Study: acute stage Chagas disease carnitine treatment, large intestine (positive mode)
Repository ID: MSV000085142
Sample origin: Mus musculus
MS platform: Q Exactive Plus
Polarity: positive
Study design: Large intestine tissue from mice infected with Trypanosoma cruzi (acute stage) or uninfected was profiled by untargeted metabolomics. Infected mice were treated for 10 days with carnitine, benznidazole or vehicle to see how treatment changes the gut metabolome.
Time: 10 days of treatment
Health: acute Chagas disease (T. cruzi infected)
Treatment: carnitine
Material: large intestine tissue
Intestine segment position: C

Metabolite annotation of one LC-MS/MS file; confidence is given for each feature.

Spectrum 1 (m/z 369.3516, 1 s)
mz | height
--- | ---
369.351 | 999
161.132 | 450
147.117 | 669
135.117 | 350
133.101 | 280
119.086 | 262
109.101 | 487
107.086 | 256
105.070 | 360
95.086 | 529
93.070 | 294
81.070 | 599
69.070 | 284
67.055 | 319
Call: The ion is C27H45+. Likely class: Steroids and steroid derivatives.
Peak formulas, by exact mass: m/z 369.351 C27H45+ precursor | m/z 161.132 C12H17+ | m/z 147.117 C11H15+ | m/z 135.117 C10H15+ | m/z 133.101 C10H13+ | m/z 119.086 C9H11+ | m/z 109.101 C8H13+ | m/z 107.086 C8H11+ | m/z 105.070 C8H9+ | m/z 95.086 C7H11+ | m/z 93.070 C7H9+ | m/z 81.070 C6H9+ | m/z 69.070 C5H9+ | m/z 67.055 C5H7+

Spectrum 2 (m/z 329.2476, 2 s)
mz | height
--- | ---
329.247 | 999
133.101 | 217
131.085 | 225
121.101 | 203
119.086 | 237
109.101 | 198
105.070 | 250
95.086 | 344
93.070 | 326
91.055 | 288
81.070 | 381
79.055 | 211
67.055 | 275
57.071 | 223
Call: The ion is C22H33O2+.
Peak formulas, by exact mass: m/z 329.247 C22H33O2+ precursor | m/z 133.101 C10H13+ loss of C12H20O2 | m/z 131.085 C10H11+ loss of C12H22O2 | m/z 121.101 C9H13+ | m/z 119.086 C9H11+ | m/z 109.101 C8H13+ | m/z 105.070 C8H9+ | m/z 95.086 C7H11+ | m/z 93.070 C7H9+ | m/z 91.055 C7H7+ | m/z 81.070 C6H9+ | m/z 79.055 C6H7+ | m/z 67.055 C5H7+ | m/z 57.071 C4H9+

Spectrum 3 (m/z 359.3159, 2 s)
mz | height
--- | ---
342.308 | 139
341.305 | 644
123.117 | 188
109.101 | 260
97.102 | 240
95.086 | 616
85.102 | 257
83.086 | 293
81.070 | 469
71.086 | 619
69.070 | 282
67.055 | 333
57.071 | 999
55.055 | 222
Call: C21H43O4+; most likely C21H42O4 as [M+H]+. No structure assigned. Likely class: Glycerolipids.
Peak formulas, by exact mass: m/z 341.305 C21H41O3+ loss of H2O | m/z 123.117 C9H15+ | m/z 109.101 C8H13+ | m/z 97.102 C7H13+ | m/z 95.086 C7H11+ | m/z 85.102 C6H13+ | m/z 83.086 C6H11+ | m/z 81.070 C6H9+ | m/z 71.086 C5H11+ | m/z 69.070 C5H9+ | m/z 67.055 C5H7+ | m/z 57.071 C4H9+ | m/z 55.055 C4H7+

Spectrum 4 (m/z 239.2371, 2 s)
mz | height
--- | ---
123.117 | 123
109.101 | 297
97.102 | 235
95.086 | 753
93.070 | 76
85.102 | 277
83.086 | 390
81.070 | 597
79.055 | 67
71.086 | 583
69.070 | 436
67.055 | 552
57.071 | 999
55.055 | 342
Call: The ion is C16H31O+. Likely class: Fatty Acyls.
Peak formulas, by exact mass: m/z 123.117 C9H15+ loss of C7H16O | m/z 109.101 C8H13+ loss of C8H18O | m/z 97.102 C7H13+ loss of C9H18O | m/z 95.086 C7H11+ loss of C9H20O | m/z 93.070 C7H9+ loss of C9H22O | m/z 85.102 C6H13+ loss of C10H18O | m/z 83.086 C6H11+ loss of C10H20O | m/z 81.070 C6H9+ loss of C10H22O | m/z 79.055 C6H7+ loss of C10H24O | m/z 71.086 C5H11+ loss of C11H20O | m/z 69.070 C5H9+ loss of C11H22O | m/z 67.055 C5H7+ loss of C11H24O | m/z 57.071 C4H9+ loss of C12H22O | m/z 55.055 C4H7+ loss of C12H24O

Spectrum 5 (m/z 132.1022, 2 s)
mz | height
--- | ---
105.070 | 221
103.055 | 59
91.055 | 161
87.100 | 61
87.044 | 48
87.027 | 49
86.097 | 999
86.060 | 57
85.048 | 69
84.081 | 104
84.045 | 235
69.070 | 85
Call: C6H14NO2+; most likely C6H13NO2 as [M+H]+. No structure assigned. Likely class: Carboxylic acids and derivatives.
Peak formulas, by exact mass: m/z 87.044 C4H7O2+ loss of C2H7N | m/z 86.097 C5H12N+ loss of CH2O2 | m/z 86.060 C4H8NO+ loss of C2H6O | m/z 84.081 C5H10N+ loss of CH4O2 | m/z 84.045 C4H6NO+ loss of C2H8O | m/z 69.070 C5H9+ loss of CH5NO2
Ranked candidates for C6H13NO2 [M+H]+: Leucine, CC(C)CC(N)C(=O)O: 0.31 | Isoleucine, CCC(C)C(N)C(=O)O: 0.11 | something else: 0.58

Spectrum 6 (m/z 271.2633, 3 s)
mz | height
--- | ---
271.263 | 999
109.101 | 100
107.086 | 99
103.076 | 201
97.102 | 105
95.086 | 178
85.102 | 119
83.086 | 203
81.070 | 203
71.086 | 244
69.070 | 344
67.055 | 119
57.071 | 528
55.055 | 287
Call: C17H35O2+; most likely C17H34O2 as [M+H]+. No structure assigned. Likely class: Fatty Acyls.
Peak formulas, by exact mass: m/z 271.263 C17H35O2+ precursor | m/z 109.101 C8H13+ loss of C9H22O2 | m/z 107.086 C8H11+ loss of C9H24O2 | m/z 103.076 C5H11O2+ loss of C12H24 | m/z 97.102 C7H13+ loss of C10H22O2 | m/z 95.086 C7H11+ loss of C10H24O2 | m/z 85.102 C6H13+ loss of C11H22O2 | m/z 83.086 C6H11+ loss of C11H24O2 | m/z 81.070 C6H9+ loss of C11H26O2 | m/z 71.086 C5H11+ | m/z 69.070 C5H9+ | m/z 67.055 C5H7+ | m/z 57.071 C4H9+ | m/z 55.055 C4H7+
Ranked candidates for C17H34O2 [M+H]+: Methyl hexadecanoate, CCCCCCCCCCCCCCCC(=O)OC: 0.19 | something else: 0.81

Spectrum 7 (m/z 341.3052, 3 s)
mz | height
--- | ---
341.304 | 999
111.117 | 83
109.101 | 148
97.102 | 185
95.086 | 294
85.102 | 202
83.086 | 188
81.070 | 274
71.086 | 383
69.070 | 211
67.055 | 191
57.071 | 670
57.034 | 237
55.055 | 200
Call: The ion is C21H41O3+. Likely class: Glycerolipids.
Peak formulas, by exact mass: m/z 341.304 C21H41O3+ precursor | m/z 111.117 C8H15+ | m/z 109.101 C8H13+ | m/z 97.102 C7H13+ | m/z 95.086 C7H11+ | m/z 85.102 C6H13+ | m/z 83.086 C6H11+ | m/z 81.070 C6H9+ | m/z 71.086 C5H11+ | m/z 69.070 C5H9+ | m/z 67.055 C5H7+ | m/z 57.071 C4H9+ | m/z 57.034 C3H5O+ | m/z 55.055 C4H7+

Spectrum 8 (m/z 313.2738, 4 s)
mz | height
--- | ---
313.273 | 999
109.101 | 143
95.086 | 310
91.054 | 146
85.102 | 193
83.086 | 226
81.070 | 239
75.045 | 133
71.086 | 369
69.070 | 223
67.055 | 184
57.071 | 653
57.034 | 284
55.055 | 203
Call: The ion is C19H37O3+.
Peak formulas, by exact mass: m/z 313.273 C19H37O3+ precursor | m/z 109.101 C8H13+ | m/z 95.086 C7H11+ | m/z 91.054 C7H7+ | m/z 85.102 C6H13+ | m/z 83.086 C6H11+ | m/z 81.070 C6H9+ | m/z 75.045 C3H7O2+ | m/z 71.086 C5H11+ | m/z 69.070 C5H9+ | m/z 67.055 C5H7+ | m/z 57.071 C4H9+ | m/z 57.034 C3H5O+ | m/z 55.055 C4H7+

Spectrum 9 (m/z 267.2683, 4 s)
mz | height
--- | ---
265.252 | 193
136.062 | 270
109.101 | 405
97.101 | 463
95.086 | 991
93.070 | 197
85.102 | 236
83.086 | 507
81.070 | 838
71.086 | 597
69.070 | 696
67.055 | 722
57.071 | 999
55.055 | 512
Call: C18H35O+; most likely C18H34O as [M+H]+. No structure assigned.
Peak formulas, by exact mass: m/z 109.101 C8H13+ loss of C10H22O | m/z 97.101 C7H13+ loss of C11H22O | m/z 95.086 C7H11+ loss of C11H24O | m/z 93.070 C7H9+ loss of C11H26O | m/z 85.102 C6H13+ loss of C12H22O | m/z 83.086 C6H11+ loss of C12H24O | m/z 81.070 C6H9+ loss of C12H26O | m/z 71.086 C5H11+ loss of C13H24O | m/z 69.070 C5H9+ loss of C13H26O | m/z 67.055 C5H7+ | m/z 57.071 C4H9+ | m/z 55.055 C4H7+
Ranked candidates for C18H34O [M+H]+: octadec-1-yn-3-ol, C#CC(O)CCCCCCCCCCCCCCC: 0.05 | octadec-1-en-5-one, C=CCCC(=O)CCCCCCCCCCCCC: 0.05 | octadec-17-en-6-one, C=CCCCCCCCCCCC(=O)CCCCC: 0.04 | something else: 0.86

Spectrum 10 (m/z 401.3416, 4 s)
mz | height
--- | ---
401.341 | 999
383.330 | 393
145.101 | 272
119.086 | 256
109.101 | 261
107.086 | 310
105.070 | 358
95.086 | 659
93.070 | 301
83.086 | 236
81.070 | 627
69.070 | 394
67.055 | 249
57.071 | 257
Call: The ion is C27H45O2+.
Peak formulas, by exact mass: m/z 401.341 C27H45O2+ precursor | m/z 145.101 C11H13+ | m/z 119.086 C9H11+ | m/z 109.101 C8H13+ | m/z 107.086 C8H11+ | m/z 105.070 C8H9+ | m/z 95.086 C7H11+ | m/z 93.070 C7H9+ | m/z 83.086 C6H11+ | m/z 81.070 C6H9+ | m/z 69.070 C5H9+ | m/z 67.055 C5H7+ | m/z 57.071 C4H9+

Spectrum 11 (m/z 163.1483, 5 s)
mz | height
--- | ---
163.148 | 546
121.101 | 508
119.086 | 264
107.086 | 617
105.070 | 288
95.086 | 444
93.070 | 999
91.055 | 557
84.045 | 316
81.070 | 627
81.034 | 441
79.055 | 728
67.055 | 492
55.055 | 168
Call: The ion is C12H19+.
Peak formulas, by exact mass: m/z 163.148 C12H19+ precursor | m/z 121.101 C9H13+ loss of C3H6 | m/z 119.086 C9H11+ loss of C3H8 | m/z 107.086 C8H11+ loss of C4H8 | m/z 105.070 C8H9+ loss of C4H10 | m/z 95.086 C7H11+ loss of C5H8 | m/z 93.070 C7H9+ loss of C5H10 | m/z 91.055 C7H7+ loss of C5H12 | m/z 81.070 C6H9+ loss of C6H10 | m/z 79.055 C6H7+ loss of C6H12 | m/z 67.055 C5H7+ loss of C7H12 | m/z 55.055 C4H7+ loss of C8H12

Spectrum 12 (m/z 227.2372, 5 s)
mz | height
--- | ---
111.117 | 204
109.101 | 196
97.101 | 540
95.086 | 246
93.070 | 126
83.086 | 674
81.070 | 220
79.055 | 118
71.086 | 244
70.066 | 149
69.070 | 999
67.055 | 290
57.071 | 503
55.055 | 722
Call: Formula only (level 4): C15H30O, [M+H]+.
Peak formulas, by exact mass: m/z 111.117 C8H15+ loss of C7H16O | m/z 109.101 C8H13+ loss of C7H18O | m/z 97.101 C7H13+ loss of C8H18O | m/z 95.086 C7H11+ loss of C8H20O | m/z 83.086 C6H11+ loss of C9H20O | m/z 81.070 C6H9+ loss of C9H22O | m/z 71.086 C5H11+ loss of C10H20O | m/z 69.070 C5H9+ loss of C10H22O | m/z 67.055 C5H7+ loss of C10H24O | m/z 57.071 C4H9+ loss of C11H22O | m/z 55.055 C4H7+ loss of C11H24O

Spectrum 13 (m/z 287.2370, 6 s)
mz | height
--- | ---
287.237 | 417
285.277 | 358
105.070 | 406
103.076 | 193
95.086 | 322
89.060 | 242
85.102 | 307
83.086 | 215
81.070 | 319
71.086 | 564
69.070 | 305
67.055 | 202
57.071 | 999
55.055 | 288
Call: The ion is C20H31O+. Possibly formed in the source.
Peak formulas, by exact mass: m/z 287.237 C20H31O+ precursor | m/z 105.070 C8H9+ loss of C12H22O | m/z 95.086 C7H11+ loss of C13H20O | m/z 85.102 C6H13+ | m/z 83.086 C6H11+ | m/z 81.070 C6H9+ | m/z 71.086 C5H11+ | m/z 69.070 C5H9+ | m/z 67.055 C5H7+ | m/z 57.071 C4H9+ | m/z 55.055 C4H7+

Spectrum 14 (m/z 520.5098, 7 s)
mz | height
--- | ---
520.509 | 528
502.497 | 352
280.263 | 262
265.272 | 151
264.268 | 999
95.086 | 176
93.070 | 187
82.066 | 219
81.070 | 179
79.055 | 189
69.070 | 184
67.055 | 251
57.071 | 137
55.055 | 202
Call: Lipid: Cer 18:1;O2/16:0 (C34H67NO3, [M+H-H2O]+). Double-bond positions are not determined.
Peak formulas, by exact mass: m/z 520.509 C34H66NO2+ precursor | m/z 502.497 C34H64NO+ loss of H2O | m/z 280.263 C18H34NO+ | m/z 95.086 C7H11+ | m/z 93.070 C7H9+ | m/z 82.066 C5H8N+ | m/z 81.070 C6H9+ | m/z 79.055 C6H7+ | m/z 69.070 C5H9+ | m/z 67.055 C5H7+ | m/z 57.071 C4H9+ | m/z 55.055 C4H7+

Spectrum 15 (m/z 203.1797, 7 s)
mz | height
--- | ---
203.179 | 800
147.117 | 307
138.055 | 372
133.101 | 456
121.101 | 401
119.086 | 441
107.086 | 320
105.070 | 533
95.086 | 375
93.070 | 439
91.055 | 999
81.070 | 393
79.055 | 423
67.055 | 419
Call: The ion is C15H23+.
Peak formulas, by exact mass: m/z 203.179 C15H23+ precursor | m/z 147.117 C11H15+ loss of C4H8 | m/z 133.101 C10H13+ loss of C5H10 | m/z 121.101 C9H13+ loss of C6H10 | m/z 119.086 C9H11+ loss of C6H12 | m/z 107.086 C8H11+ loss of C7H12 | m/z 105.070 C8H9+ loss of C7H14 | m/z 95.086 C7H11+ loss of C8H12 | m/z 93.070 C7H9+ loss of C8H14 | m/z 91.055 C7H7+ loss of C8H16 | m/z 81.070 C6H9+ loss of C9H14 | m/z 79.055 C6H7+ loss of C9H16 | m/z 67.055 C5H7+ loss of C10H16

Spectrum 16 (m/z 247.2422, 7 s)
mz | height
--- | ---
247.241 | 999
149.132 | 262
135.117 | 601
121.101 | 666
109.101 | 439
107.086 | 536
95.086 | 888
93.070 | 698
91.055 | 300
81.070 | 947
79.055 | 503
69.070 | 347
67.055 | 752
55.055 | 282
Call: The ion is C18H31+.
Peak formulas, by exact mass: m/z 247.241 C18H31+ precursor | m/z 149.132 C11H17+ loss of C7H14 | m/z 135.117 C10H15+ loss of C8H16 | m/z 121.101 C9H13+ loss of C9H18 | m/z 109.101 C8H13+ loss of C10H18 | m/z 107.086 C8H11+ loss of C10H20 | m/z 95.086 C7H11+ loss of C11H20 | m/z 93.070 C7H9+ loss of C11H22 | m/z 91.055 C7H7+ loss of C11H24 | m/z 81.070 C6H9+ loss of C12H22 | m/z 79.055 C6H7+ loss of C12H24 | m/z 69.070 C5H9+ loss of C13H22 | m/z 67.055 C5H7+ loss of C13H24 | m/z 55.055 C4H7+ loss of C14H24

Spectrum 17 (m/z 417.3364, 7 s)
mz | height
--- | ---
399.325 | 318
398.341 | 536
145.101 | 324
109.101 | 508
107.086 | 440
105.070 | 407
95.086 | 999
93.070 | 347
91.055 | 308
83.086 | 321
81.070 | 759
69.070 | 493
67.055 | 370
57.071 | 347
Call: The ion is C27H45O3+.
Peak formulas, by exact mass: m/z 145.101 C11H13+ | m/z 109.101 C8H13+ | m/z 107.086 C8H11+ | m/z 105.070 C8H9+ | m/z 95.086 C7H11+ | m/z 93.070 C7H9+ | m/z 91.055 C7H7+ | m/z 83.086 C6H11+ | m/z 81.070 C6H9+ | m/z 69.070 C5H9+ | m/z 67.055 C5H7+ | m/z 57.071 C4H9+

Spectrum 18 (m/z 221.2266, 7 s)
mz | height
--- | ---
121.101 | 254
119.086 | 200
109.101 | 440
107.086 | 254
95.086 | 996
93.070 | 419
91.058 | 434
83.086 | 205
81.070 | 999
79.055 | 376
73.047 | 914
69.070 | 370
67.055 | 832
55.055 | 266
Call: The ion is C16H29+.
Peak formulas, by exact mass: m/z 121.101 C9H13+ loss of C7H16 | m/z 109.101 C8H13+ loss of C8H16 | m/z 107.086 C8H11+ loss of C8H18 | m/z 95.086 C7H11+ loss of C9H18 | m/z 93.070 C7H9+ loss of C9H20 | m/z 83.086 C6H11+ loss of C10H18 | m/z 81.070 C6H9+ loss of C10H20 | m/z 79.055 C6H7+ loss of C10H22 | m/z 69.070 C5H9+ loss of C11H20 | m/z 67.055 C5H7+ loss of C11H22 | m/z 55.055 C4H7+ loss of C12H22

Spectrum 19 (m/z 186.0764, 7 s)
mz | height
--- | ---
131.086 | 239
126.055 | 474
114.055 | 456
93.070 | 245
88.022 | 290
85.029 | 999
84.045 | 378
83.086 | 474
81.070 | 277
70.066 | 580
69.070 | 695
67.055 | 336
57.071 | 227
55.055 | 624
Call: The ion is C8H12NO4+.
Peak formulas, by exact mass: m/z 126.055 C6H8NO2+ loss of C2H4O2 | m/z 114.055 C5H8NO2+ loss of C3H4O2 | m/z 93.070 C7H9+ loss of CH3NO4 | m/z 85.029 C4H5O2+ loss of C4H7NO2 | m/z 84.045 C4H6NO+ loss of C4H6O3 | m/z 83.086 C6H11+ loss of C2HNO4 | m/z 81.070 C6H9+ loss of C2H3NO4 | m/z 70.066 C4H8N+ loss of C4H4O4 | m/z 69.070 C5H9+ loss of C3H3NO4 | m/z 67.055 C5H7+ loss of C3H5NO4 | m/z 57.071 C4H9+ loss of C4H3NO4 | m/z 55.055 C4H7+ loss of C4H5NO4

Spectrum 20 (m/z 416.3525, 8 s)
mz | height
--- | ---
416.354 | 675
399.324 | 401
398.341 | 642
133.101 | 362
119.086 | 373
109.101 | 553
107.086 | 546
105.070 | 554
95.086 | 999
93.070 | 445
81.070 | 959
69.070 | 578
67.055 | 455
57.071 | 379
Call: The ion is C27H46NO2+.
Peak formulas, by exact mass: m/z 416.354 C27H46NO2+ precursor | m/z 398.341 C27H44NO+ loss of H2O | m/z 133.101 C10H13+ | m/z 119.086 C9H11+ | m/z 109.101 C8H13+ | m/z 107.086 C8H11+ | m/z 105.070 C8H9+ | m/z 95.086 C7H11+ | m/z 93.070 C7H9+ | m/z 81.070 C6H9+ | m/z 69.070 C5H9+ | m/z 67.055 C5H7+ | m/z 57.071 C4H9+

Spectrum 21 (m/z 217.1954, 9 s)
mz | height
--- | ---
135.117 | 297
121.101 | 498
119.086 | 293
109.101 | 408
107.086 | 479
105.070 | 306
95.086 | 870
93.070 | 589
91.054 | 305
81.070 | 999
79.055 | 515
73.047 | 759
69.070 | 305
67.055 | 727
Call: The ion is C16H25+.
Peak formulas, by exact mass: m/z 135.117 C10H15+ loss of C6H10 | m/z 121.101 C9H13+ loss of C7H12 | m/z 119.086 C9H11+ loss of C7H14 | m/z 109.101 C8H13+ loss of C8H12 | m/z 107.086 C8H11+ loss of C8H14 | m/z 105.070 C8H9+ loss of C8H16 | m/z 95.086 C7H11+ loss of C9H14 | m/z 93.070 C7H9+ loss of C9H16 | m/z 91.054 C7H7+ loss of C9H18 | m/z 81.070 C6H9+ loss of C10H16 | m/z 79.055 C6H7+ loss of C10H18 | m/z 69.070 C5H9+ loss of C11H16 | m/z 67.055 C5H7+ loss of C11H18

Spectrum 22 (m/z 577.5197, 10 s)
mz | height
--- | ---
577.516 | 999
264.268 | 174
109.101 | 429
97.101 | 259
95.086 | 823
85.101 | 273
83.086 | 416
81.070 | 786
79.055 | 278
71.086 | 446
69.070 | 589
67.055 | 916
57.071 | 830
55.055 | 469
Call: Lipid DG 34:1 (C37H70O5, [M+H-H2O]+), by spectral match. Sum composition; the individual chains are not resolved. (diacylglycerol).
Peak formulas, by exact mass: m/z 577.516 C37H69O4+ precursor | m/z 109.101 C8H13+ | m/z 97.101 C7H13+ | m/z 95.086 C7H11+ | m/z 85.101 C6H13+ | m/z 83.086 C6H11+ | m/z 81.070 C6H9+ | m/z 79.055 C6H7+ | m/z 71.086 C5H11+ | m/z 69.070 C5H9+ | m/z 67.055 C5H7+ | m/z 57.071 C4H9+ | m/z 55.055 C4H7+

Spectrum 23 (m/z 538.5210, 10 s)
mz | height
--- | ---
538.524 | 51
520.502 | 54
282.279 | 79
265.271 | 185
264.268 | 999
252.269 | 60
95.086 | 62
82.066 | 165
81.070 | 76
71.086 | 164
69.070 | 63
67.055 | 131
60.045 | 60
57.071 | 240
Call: ceramide; Cer 18:1;O2/16:0; C34H67NO3; [M+H]+. Double-bond positions are not determined.
Peak formulas, by exact mass: m/z 538.524 C34H68NO3+ precursor | m/z 282.279 C18H36NO+ | m/z 252.269 C17H34N+ | m/z 95.086 C7H11+ | m/z 82.066 C5H8N+ | m/z 81.070 C6H9+ | m/z 71.086 C5H11+ | m/z 69.070 C5H9+ | m/z 67.055 C5H7+ | m/z 60.045 C2H6NO+ | m/z 57.071 C4H9+

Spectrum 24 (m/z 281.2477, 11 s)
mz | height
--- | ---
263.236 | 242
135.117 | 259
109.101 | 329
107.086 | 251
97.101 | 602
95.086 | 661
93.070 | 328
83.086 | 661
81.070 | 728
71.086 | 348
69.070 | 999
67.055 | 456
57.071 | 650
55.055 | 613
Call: The ion is C18H33O2+. Likely class: Fatty Acyls.
Peak formulas, by exact mass: m/z 135.117 C10H15+ loss of C8H18O2 | m/z 109.101 C8H13+ loss of C10H20O2 | m/z 107.086 C8H11+ loss of C10H22O2 | m/z 97.101 C7H13+ loss of C11H20O2 | m/z 95.086 C7H11+ loss of C11H22O2 | m/z 93.070 C7H9+ loss of C11H24O2 | m/z 83.086 C6H11+ loss of C12H22O2 | m/z 81.070 C6H9+ | m/z 71.086 C5H11+ | m/z 69.070 C5H9+ | m/z 67.055 C5H7+ | m/z 57.071 C4H9+ | m/z 55.055 C4H7+

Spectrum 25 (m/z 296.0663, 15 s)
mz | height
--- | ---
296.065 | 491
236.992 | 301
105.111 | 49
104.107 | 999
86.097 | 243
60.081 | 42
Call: C8H20NO6P, seen as [M+K]+; assigned to Glycero-3-phosphocholine, C[N+](C)(C)CCOP(=O)([O-])OCC(O)CO. Likely class: Glycerophospholipids.
Peak formulas, by exact mass: m/z 296.065 C8H20KNO6P+ precursor | m/z 236.992 C5H11KO6P+ loss of C3H9N | m/z 104.107 C5H14NO+ choline | m/z 86.097 C5H12N+ | m/z 60.081 C3H10N+ protonated trimethylamine
Ranked candidates for C8H20NO6P [M+K]+: Glycero-3-phosphocholine, C[N+](C)(C)CCOP(=O)([O-])OCC(O)CO: 0.95 | something else: 0.05

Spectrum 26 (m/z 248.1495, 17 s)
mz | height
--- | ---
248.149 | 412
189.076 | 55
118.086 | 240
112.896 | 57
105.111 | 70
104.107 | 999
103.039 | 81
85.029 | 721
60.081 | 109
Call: CAR 4:0;O, C11H21NO5, [M+H]+; acylcarnitine by its class-specific fragments. Only the carbons, unsaturation and extra oxygens of the chain are known.
Peak formulas, by exact mass: m/z 248.149 C11H22NO5+ precursor | m/z 189.076 C8H13O5+ loss of C3H9N | m/z 118.086 C5H12NO2+ loss of C6H10O3 | m/z 104.107 C5H14NO+ loss of C6H8O4 | m/z 103.039 C4H7O3+ loss of C7H15NO2 | m/z 85.029 C4H5O2+ loss of C7H17NO3 | m/z 60.081 C3H10N+ loss of C8H12O5

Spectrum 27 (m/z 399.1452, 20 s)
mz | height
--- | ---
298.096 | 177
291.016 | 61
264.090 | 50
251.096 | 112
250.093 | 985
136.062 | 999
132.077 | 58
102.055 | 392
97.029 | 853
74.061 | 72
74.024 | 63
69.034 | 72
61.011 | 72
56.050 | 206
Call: Level 2: S-adenosyl-L-methionine | C15H23N6O5S | [M]+ | c1nc2c(N)ncnc2n1C1OC(C[S+](C)CCC(N)C(=O)O)C(O)C1O Isomers are not excluded.
Peak formulas, by exact mass: m/z 298.096 C11H16N5O3S+ loss of C4H7NO2 | m/z 250.093 C10H12N5O3+ loss of C5H11NO2S | m/z 136.062 C5H6N5+ protonated adenine | m/z 102.055 C4H8NO2+ | m/z 97.029 C5H5O2+ | m/z 74.061 C3H8NO+ | m/z 74.024 C2H4NO2+ | m/z 69.034 C4H5O+ | m/z 61.011 C2H5S+ | m/z 56.050 C3H6N+

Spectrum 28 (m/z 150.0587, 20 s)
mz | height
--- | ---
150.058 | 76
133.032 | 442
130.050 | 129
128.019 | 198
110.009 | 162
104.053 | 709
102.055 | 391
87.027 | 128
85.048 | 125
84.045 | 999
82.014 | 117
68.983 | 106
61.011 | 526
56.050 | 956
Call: [M+H]+ of C5H11NO2S. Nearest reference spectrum Methionine, CSCCC(N)C(=O)O; the fit is partial, so an isomer is as likely.
Peak formulas, by exact mass: m/z 150.058 C5H12NO2S+ precursor | m/z 133.032 C5H9O2S+ loss of NH3 | m/z 104.053 C4H10NS+ loss of CH2O2 | m/z 102.055 C4H8NO2+ loss of CH4S | m/z 87.027 C4H7S+ loss of CH5NO2 | m/z 84.045 C4H6NO+ loss of CH6OS | m/z 61.011 C2H5S+ loss of C3H7NO2 | m/z 56.050 C3H6N+ loss of C2H6O2S

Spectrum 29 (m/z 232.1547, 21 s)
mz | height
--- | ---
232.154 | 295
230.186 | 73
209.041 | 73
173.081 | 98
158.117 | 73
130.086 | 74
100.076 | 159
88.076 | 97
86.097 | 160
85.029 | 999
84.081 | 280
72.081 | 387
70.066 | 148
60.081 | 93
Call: acylcarnitine; CAR 4:0; C11H21NO4; [M+H]+. Branching and the place of the chain on the backbone are not determined.
Peak formulas, by exact mass: m/z 232.154 C11H22NO4+ precursor | m/z 173.081 C8H13O4+ loss of C3H9N | m/z 158.117 C8H16NO2+ loss of C3H6O2 | m/z 130.086 C6H12NO2+ loss of C5H10O2 | m/z 100.076 C5H10NO+ loss of C6H12O3 | m/z 88.076 C4H10NO+ loss of C7H12O3 | m/z 86.097 C5H12N+ loss of C6H10O4 | m/z 85.029 C4H5O2+ loss of C7H17NO2 | m/z 84.081 C5H10N+ loss of C6H12O4 | m/z 72.081 C4H10N+ loss of C7H12O4 | m/z 70.066 C4H8N+ loss of C7H14O4 | m/z 60.081 C3H10N+ loss of C8H12O4

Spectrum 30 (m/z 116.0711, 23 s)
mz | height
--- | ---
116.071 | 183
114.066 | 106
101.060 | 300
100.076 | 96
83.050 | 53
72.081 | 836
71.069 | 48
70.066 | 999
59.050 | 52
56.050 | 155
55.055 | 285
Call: C5H10NO2+; most likely C5H9NO2 as [M+H]+. No structure assigned. Likely class: Carboxylic acids and derivatives.
Peak formulas, by exact mass: m/z 72.081 C4H10N+ loss of CO2 | m/z 70.066 C4H8N+ loss of CH2O2 | m/z 59.050 C3H7O+ loss of C2H3NO | m/z 56.050 C3H6N+ loss of C2H4O2 | m/z 55.055 C4H7+ loss of CH3NO2
Ranked candidates for C5H9NO2 [M+H]+: Proline, O=C(O)C1CCCN1: 0.16 | 2-imino-3-methylbutanoic acid, CC(C)C(=N)C(=O)O: 0.04 | 2-(prop-1-enylamino)acetic acid, CC=CNCC(=O)O: 0.03 | something else: 0.77

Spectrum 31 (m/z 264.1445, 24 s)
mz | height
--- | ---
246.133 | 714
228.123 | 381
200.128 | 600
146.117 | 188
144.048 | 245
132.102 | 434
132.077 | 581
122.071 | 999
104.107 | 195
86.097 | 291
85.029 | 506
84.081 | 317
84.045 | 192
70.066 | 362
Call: acylcarnitine; CAR 4:0;O2; C11H21NO6; [M+H]+.
Peak formulas, by exact mass: m/z 246.133 C11H20NO5+ loss of H2O | m/z 228.123 C11H18NO4+ loss of 2 H2O | m/z 200.128 C10H18NO3+ loss of CH2O2 + H2O | m/z 146.117 C7H16NO2+ loss of C4H6O4 | m/z 132.102 C6H14NO2+ loss of C5H8O4 | m/z 104.107 C5H14NO+ loss of C6H8O5 | m/z 86.097 C5H12N+ loss of C6H10O6 | m/z 85.029 C4H5O2+ loss of C7H17NO4 | m/z 84.081 C5H10N+ loss of C6H12O6 | m/z 84.045 C4H6NO+ loss of C7H16O5 | m/z 70.066 C4H8N+ loss of C7H14O6

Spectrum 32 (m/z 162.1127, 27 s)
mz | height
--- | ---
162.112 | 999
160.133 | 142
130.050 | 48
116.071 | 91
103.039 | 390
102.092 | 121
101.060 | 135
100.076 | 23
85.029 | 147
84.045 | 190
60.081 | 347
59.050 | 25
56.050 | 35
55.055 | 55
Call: The ion is C7H16NO3+.
Peak formulas, by exact mass: m/z 162.112 C7H16NO3+ precursor | m/z 116.071 C5H10NO2+ loss of C2H6O | m/z 103.039 C4H7O3+ loss of C3H9N | m/z 102.092 C5H12NO+ loss of C2H4O2 | m/z 101.060 C5H9O2+ loss of C2H7NO | m/z 100.076 C5H10NO+ loss of C2H6O2 | m/z 85.029 C4H5O2+ loss of C3H11NO | m/z 84.045 C4H6NO+ loss of C3H10O2 | m/z 60.081 C3H10N+ loss of C4H6O3 | m/z 59.050 C3H7O+ loss of C4H9NO2 | m/z 56.050 C3H6N+ loss of C4H10O3 | m/z 55.055 C4H7+ loss of C3H9NO3

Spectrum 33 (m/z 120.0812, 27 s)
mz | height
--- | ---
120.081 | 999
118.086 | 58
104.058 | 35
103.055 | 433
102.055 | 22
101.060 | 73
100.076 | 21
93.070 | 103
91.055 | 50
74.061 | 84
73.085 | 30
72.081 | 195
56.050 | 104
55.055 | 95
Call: The ion is C8H10N+.
Peak formulas, by exact mass: m/z 120.081 C8H10N+ precursor | m/z 103.055 C8H7+ loss of NH3 | m/z 93.070 C7H9+ loss of HCN | m/z 91.055 C7H7+ loss of CH3N | m/z 56.050 C3H6N+ loss of C5H4 | m/z 55.055 C4H7+ loss of C4H3N
